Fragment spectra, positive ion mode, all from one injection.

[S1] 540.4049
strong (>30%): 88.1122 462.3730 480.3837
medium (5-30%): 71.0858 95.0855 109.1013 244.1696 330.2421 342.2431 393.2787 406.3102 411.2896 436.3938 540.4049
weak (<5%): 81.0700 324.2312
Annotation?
Ion formula C34H54NO4+; adduct and structure open. (p = 1.00). tR 9.3 min.
Peak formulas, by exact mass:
  540.4049 precursor
  480.3837 C32H50NO2+
  462.3730 C32H48NO+
  436.3938 C31H50N+
  411.2896 C27H39O3+
  406.3102 C28H40NO+
  393.2787 C27H37O2+
  342.2431 C22H32NO2+
  330.2421 C21H32NO2+
  324.2312 C22H30NO+
  244.1696 C16H22NO+
  109.1013 C8H13+
  95.0855 C7H11+
  88.1122 C5H14N+
  81.0700 C6H9+
  71.0858 C5H11+

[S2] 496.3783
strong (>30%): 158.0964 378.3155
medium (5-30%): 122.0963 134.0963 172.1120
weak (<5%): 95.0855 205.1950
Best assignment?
Ion formula C32H50NO3+; adduct and structure open. (p = 0.96). tR 9.1 min.
Peak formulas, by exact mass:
  378.3155 C27H40N+
  205.1950 C15H25+
  172.1120 C12H14N+
  158.0964 C11H12N+
  134.0963 C9H12N+
  122.0963 C8H12N+
  95.0855 C7H11+

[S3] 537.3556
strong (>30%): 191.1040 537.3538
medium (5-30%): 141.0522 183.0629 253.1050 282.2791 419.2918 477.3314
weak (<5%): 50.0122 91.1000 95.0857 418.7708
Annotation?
No annotation. tR 9.0 min.

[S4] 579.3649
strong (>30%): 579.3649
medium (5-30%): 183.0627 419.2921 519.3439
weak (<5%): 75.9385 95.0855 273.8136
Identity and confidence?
Ion formula C34H52NaO6+; adduct and structure open. (p = 0.91). tR 9.0 min.
Candidates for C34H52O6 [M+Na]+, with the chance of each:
  CCOC(=O)C(C)CC(=O)OC1CC2C3(C)CCCC(C)(CC)C3CCC2(C)C2CC=C(C(C)=O)C(C=O)C12C (27%)
  CCC(CC(=O)OC1CC2C3(C)CCCC(C)(CC)C3CCC2(C)C2CC=C(C(C)=O)C(C=O)C12C)OC(C)=O (20%)
  CCC(=O)OC(C)CC(=O)OC1CC2C3(C)CCCC(C)(CC)C3CCC2(C)C2CC=C(C(C)=O)C(C=O)C12C (7%)
  other (46%)
Peak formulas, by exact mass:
  579.3649 precursor
  519.3439 C32H48NaO4+
  419.2921 C27H40NaO2+
  183.0627 C7H12NaO4+
  95.0855 C7H11+

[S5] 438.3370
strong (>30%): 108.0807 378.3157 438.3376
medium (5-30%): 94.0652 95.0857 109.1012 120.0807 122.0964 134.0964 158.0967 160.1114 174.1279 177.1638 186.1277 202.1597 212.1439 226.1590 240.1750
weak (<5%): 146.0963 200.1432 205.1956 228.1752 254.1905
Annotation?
Ion formula C29H44NO2+; adduct and structure open. (p = 0.99). tR 9.2 min.
Peak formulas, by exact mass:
  438.3376 precursor
  378.3157 C27H40N+
  254.1905 C18H24N+
  240.1750 C17H22N+
  228.1752 C16H22N+
  226.1590 C16H20N+
  212.1439 C15H18N+
  205.1956 C15H25+
  202.1597 C14H20N+
  200.1432 C14H18N+
  186.1277 C13H16N+
  177.1638 C13H21+
  174.1279 C12H16N+
  160.1114 C11H14N+
  158.0967 C11H12N+
  146.0963 C10H12N+
  134.0964 C9H12N+
  122.0964 C8H12N+
  120.0807 C8H10N+
  109.1012 C8H13+
  108.0807 C7H10N+
  95.0857 C7H11+
  94.0652 C6H8N+

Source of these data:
Source given for the study: environmental samples
Acquired on: Q Exactive
Preparation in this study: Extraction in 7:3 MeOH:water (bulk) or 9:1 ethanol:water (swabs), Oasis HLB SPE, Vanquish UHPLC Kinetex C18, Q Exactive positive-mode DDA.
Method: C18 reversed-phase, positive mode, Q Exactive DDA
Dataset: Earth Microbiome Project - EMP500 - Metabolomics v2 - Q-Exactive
